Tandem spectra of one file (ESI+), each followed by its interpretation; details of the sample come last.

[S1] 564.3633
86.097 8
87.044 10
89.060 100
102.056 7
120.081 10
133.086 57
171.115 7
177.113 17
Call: Ion formula C24H54NO13+; adduct and structure open. Class: Organooxygen compounds. Observed at 2.4 min.

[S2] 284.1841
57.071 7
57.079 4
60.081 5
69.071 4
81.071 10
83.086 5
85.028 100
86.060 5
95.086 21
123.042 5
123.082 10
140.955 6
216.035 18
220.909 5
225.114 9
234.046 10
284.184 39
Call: Fragments are those of a acylcarnitine. Mass fits CAR 8:2, C15H25NO4, as [M+H]+. Observed at 2.3 min.

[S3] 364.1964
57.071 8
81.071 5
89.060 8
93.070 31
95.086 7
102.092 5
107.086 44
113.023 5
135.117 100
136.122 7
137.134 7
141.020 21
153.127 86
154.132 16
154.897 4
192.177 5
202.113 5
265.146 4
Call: Ion formula C16H30NO8+; adduct and structure open. Class: Organooxygen compounds. Observed at 2.7 min.

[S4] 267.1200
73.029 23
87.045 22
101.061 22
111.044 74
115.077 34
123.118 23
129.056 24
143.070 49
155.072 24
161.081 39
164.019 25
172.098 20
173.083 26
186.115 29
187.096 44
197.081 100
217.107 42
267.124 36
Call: Ion formula C12H20NaO5+; adduct and structure open. This ion alone may not settle the call. Observed at 2.4 min.

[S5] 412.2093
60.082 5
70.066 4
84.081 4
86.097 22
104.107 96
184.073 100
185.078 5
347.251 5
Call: C17H35NO8P+; most likely C17H34NO8P as [M+H]+. No structure assigned. Class: Glycerophospholipids. Observed at 2.2 min.

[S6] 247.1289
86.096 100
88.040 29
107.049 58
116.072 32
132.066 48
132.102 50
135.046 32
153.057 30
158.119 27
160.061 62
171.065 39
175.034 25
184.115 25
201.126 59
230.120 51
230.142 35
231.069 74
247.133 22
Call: C10H19N2O5+; most likely C10H18N2O5 as [M+H]+. No structure assigned. Observed at 0.6 min.

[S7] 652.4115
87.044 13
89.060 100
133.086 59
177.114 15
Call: [M+NH4]+ of C28H58O15. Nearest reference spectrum HO-PEG14-OH, C(COCCOCCOCCOCCOCCOCCOCCOCCOCCO)OCCOCCOCCOCCO; the fit is partial, so an isomer is as likely. Observed at 2.6 min.

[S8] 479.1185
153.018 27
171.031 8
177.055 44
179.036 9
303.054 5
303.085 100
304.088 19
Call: Ion formula C22H23O12+; adduct and structure open. Class: Flavonoids. Observed at 2.8 min.

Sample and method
Organism: Homo sapiens
MS platform: Q Exactive
Preparation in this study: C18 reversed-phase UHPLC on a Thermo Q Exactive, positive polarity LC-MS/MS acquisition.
Material: blood plasma
Method: C18 RP-UHPLC, positive mode, Q Exactive
Dataset: ONR HumanStudy
